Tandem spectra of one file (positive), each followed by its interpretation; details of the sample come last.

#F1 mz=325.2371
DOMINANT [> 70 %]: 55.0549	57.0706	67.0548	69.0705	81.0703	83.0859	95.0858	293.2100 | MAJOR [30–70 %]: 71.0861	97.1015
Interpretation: Composition C19H33O4+; not identified further. Retention 8 s.

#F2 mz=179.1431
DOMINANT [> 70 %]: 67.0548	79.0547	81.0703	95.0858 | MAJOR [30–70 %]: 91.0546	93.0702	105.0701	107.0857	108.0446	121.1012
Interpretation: Composition C12H19O+; not identified further. Retention 7 s.

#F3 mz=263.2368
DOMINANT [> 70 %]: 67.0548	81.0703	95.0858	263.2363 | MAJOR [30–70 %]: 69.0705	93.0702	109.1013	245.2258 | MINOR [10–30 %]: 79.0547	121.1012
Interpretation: Composition C18H31O+; not identified further. Likely class: Fatty Acyls. Retention 2 s.

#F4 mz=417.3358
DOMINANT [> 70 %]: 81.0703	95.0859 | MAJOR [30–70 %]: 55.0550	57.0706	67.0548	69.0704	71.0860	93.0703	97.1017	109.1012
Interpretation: Composition C27H45O3+; not identified further. Retention 11 s.

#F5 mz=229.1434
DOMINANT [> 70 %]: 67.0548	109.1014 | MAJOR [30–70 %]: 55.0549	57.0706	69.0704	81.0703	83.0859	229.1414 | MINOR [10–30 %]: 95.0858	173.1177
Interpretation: Composition C12H21O4+; not identified further. Retention 6 s.

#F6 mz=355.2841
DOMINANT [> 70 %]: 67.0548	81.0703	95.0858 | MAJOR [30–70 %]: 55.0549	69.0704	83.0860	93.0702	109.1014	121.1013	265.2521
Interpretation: C21H39O4+; most likely C21H38O4 as [M+H]+. No structure assigned. Likely class: Fatty Acyls. Retention 10 s.

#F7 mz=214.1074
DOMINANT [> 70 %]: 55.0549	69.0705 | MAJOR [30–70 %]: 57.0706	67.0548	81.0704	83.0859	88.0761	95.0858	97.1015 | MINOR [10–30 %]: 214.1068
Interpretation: Composition C10H16NO4+; not identified further. Retention 12 s.

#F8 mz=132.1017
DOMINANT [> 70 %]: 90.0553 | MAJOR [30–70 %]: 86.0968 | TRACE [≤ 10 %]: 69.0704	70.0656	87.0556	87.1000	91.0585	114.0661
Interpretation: C6H14NO2+; most likely C6H13NO2 as [M+H]+. No structure assigned. Likely class: Carboxylic acids and derivatives. Retention 23 s.
Chance of each structure for C6H13NO2 [M+H]+: 2-(propan-2-ylamino)propanoic acid, CC(C)NC(C)C(=O)O (0.05); Leucine, CC(C)CC(N)C(=O)O (0.05); not listed (0.90)

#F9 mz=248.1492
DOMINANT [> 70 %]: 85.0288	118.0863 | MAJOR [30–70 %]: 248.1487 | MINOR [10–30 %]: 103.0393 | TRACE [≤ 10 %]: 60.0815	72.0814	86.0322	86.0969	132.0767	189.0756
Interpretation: [M+H]+ of CAR 4:0;O, C11H21NO5 (rule-based lipid annotation). Retention 24 s.

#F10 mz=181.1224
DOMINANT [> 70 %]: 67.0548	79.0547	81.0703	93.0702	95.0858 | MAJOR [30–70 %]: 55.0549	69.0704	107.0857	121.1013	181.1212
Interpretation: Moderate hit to Dihydroactinidiolide, CC1(C)CCCC2(C)OC(=O)C=C12; C11H16O2 as [M+H]+. The formula is firmer than the structure. Compound class: Organoheterocyclic compounds > Benzofurans. Retention 5 s.

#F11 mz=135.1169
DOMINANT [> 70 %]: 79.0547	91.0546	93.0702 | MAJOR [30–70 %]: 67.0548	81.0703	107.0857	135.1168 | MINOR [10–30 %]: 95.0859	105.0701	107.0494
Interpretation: Composition C10H15+; not identified further. Retention 6 s.

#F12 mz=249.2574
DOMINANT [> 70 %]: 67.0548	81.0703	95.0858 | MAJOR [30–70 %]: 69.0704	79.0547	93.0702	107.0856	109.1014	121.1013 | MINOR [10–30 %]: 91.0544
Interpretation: Composition C18H33+; not identified further. Retention 8 s.

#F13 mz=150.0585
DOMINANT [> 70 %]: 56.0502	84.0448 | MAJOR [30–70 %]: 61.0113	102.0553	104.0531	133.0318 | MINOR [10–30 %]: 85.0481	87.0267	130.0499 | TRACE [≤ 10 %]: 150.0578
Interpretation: C5H11NO2S, [M+H]+: Methionine or an isomer (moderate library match). CSCCC(N)C(=O)O. (Organic acids and derivatives > Carboxylic acids and derivatives). Retention 21 s.

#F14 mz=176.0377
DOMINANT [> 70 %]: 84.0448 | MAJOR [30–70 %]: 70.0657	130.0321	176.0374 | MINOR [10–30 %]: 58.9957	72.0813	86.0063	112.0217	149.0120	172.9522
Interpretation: Composition C6H10NO3S+; not identified further. Likely class: Carboxylic acids and derivatives. Retention 29 s.
Chance of each structure: 2-acetyl-1,3-thiazolidine-4-carboxylic acid, CC(=O)C1NC(C(=O)O)CS1 as [M+H]+ (0.13); Lactoylcysteine, CC(O)C(=O)NC(CS)C(=O)O as [M+H-H2O]+ (0.03); not listed (0.84)

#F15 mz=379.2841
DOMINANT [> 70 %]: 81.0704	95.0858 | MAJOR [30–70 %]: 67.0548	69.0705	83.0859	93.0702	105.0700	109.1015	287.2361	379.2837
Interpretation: Composition C23H39O4+; not identified further. Retention 8 s.

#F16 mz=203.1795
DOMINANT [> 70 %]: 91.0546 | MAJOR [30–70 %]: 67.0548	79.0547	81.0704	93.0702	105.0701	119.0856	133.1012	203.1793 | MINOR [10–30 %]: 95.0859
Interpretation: The ion is best explained as C15H23+. Retention 7 s.

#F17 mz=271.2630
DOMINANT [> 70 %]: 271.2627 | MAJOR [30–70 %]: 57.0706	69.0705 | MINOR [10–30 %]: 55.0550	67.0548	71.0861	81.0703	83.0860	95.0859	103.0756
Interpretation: C17H35O2+; most likely C17H34O2 as [M+H]+. No structure assigned. Likely class: Fatty Acyls. Retention 3 s.
Chance of each structure for C17H34O2 [M+H]+: Methyl hexadecanoate, CCCCCCCCCCCCCCCC(=O)OC (0.21); not listed (0.79)

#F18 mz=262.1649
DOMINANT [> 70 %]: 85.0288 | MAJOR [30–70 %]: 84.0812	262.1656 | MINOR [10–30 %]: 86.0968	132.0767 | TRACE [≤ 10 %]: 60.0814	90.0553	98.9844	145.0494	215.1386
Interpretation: Fragments are those of a acylcarnitine. Mass fits CAR 5:0;O, C12H23NO5, as [M+H]+. Retention 28 s.

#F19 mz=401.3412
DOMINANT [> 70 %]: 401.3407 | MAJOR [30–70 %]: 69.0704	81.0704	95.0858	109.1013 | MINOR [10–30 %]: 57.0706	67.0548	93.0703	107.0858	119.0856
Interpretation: Composition C27H45O2+; not identified further. Likely class: Steroids and steroid derivatives. Retention 7 s.

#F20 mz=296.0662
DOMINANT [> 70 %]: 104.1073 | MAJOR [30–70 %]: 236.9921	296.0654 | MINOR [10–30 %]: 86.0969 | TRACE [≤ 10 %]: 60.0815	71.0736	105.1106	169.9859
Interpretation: Glycero-3-phosphocholine, C[N+](C)(C)CCOP(=O)([O-])OCC(O)CO; C8H20NO6P, [M+K]+. No standard was run. Likely class: Glycerophospholipids. Retention 15 s.
Chance of each structure for C8H20NO6P [M+K]+: Glycero-3-phosphocholine, C[N+](C)(C)CCOP(=O)([O-])OCC(O)CO (0.95); not listed (0.05)

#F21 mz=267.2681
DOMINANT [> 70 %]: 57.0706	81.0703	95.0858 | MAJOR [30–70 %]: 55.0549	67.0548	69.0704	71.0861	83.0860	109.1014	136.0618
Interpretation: Composition C18H35O+; not identified further. Retention 4 s.

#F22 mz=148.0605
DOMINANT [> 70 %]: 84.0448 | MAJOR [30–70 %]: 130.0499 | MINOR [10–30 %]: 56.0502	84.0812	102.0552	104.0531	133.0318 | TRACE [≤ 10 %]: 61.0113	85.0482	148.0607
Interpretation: glutamic acid, NC(CCC(=O)O)C(=O)O; C5H9NO4, [M+H]+. No standard was run. Likely class: Carboxylic acids and derivatives. Retention 24 s.
Chance of each structure for C5H9NO4 [M+H]+: glutamic acid, NC(CCC(=O)O)C(=O)O (0.98); not listed (0.02)

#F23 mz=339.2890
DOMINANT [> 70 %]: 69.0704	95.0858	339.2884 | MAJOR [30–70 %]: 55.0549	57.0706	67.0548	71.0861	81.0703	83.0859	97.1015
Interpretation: Composition C21H39O3+; not identified further. Likely class: Glycerolipids. Retention 4 s.

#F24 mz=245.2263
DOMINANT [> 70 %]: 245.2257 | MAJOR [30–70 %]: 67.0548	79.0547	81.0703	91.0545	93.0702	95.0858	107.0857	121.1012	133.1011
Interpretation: Precursor ion composition C18H29+; no structure assigned. Retention 5 s.

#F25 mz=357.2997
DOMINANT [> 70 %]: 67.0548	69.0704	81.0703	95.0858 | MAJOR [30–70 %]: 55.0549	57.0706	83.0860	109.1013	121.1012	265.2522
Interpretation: Lipid MG 18:1 (C21H40O4, [M+H]+); chains and positions are not fixed. Retention 12 s.

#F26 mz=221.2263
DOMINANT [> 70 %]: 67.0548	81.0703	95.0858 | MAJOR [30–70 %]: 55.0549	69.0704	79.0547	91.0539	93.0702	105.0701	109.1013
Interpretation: Composition C16H29+; not identified further. Retention 11 s.

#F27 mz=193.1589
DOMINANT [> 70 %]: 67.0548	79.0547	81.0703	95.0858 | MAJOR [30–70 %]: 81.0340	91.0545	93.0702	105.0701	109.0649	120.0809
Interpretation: Precursor ion composition C13H21O+; no structure assigned. Retention 4 s.

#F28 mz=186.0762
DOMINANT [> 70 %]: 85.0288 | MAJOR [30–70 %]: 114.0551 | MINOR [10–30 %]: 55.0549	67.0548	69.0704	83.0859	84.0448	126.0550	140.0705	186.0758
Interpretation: Composition C8H12NO4+; not identified further. Retention 4 s.

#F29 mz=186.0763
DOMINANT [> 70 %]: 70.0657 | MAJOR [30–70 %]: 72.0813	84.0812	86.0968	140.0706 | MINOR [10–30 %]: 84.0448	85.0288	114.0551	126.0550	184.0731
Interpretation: Composition C8H12NO4+; not identified further. Retention 28 s.

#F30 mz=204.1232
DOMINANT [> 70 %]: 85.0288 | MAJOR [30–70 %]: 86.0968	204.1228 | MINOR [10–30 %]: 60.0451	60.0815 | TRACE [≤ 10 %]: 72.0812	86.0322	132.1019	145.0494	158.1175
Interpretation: Composition C9H18NO4+; not identified further. Retention 33 s.

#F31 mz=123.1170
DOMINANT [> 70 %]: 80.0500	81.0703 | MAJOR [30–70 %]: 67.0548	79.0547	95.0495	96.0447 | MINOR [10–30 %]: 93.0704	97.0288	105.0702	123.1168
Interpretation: Composition C9H15+; not identified further. Retention 11 s.

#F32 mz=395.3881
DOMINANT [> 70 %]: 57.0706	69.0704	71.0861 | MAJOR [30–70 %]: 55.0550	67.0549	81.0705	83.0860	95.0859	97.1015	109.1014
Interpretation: Composition C26H51O2+; not identified further. Retention 8 s.

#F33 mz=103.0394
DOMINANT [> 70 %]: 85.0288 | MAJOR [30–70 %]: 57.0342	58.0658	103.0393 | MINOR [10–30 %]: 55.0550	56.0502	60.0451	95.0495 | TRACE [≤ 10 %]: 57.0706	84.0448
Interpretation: Composition C4H7O3+; not identified further. Retention 5 s.

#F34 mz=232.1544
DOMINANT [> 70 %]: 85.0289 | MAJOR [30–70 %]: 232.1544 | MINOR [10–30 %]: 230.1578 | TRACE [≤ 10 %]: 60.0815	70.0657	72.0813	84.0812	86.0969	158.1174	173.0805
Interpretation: acylcarnitine; CAR 4:0; C11H21NO4; [M+H]+. Retention 20 s.

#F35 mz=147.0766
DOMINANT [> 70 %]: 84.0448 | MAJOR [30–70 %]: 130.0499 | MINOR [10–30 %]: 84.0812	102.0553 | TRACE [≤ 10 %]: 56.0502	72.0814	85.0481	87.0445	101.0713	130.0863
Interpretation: Glutamine, C5H10N2O3, [M+H]+, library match (level 2). SMILES N=C(O)CCC(N)C(=O)O. Compound class: Carboxylic acids and derivatives. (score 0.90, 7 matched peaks). Retention 20 s.

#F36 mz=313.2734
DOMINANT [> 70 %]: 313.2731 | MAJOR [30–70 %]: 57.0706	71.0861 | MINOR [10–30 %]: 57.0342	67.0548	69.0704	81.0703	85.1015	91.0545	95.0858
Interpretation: Composition C19H37O3+; not identified further. Likely class: Glycerolipids. Retention 4 s.

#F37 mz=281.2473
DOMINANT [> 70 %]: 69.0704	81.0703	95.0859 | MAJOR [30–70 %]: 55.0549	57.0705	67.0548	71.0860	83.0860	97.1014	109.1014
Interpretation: Composition C18H33O2+; not identified further. Likely class: Fatty Acyls. Retention 3 s.

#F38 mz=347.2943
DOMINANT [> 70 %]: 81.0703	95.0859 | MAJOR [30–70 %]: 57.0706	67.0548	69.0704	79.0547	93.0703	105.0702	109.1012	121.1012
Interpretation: Composition C23H39O2+; not identified further. Retention 10 s.

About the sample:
Organism: Mus musculus
Mass spectrometer: Q Exactive Plus
Run details: time: 17 days after infection; health: healthy; material: oesophagus; strain: C3H/HeJ; method: C8 column, positive mode, Q Exactive Plus; treatment: uninfected, no treatment
Data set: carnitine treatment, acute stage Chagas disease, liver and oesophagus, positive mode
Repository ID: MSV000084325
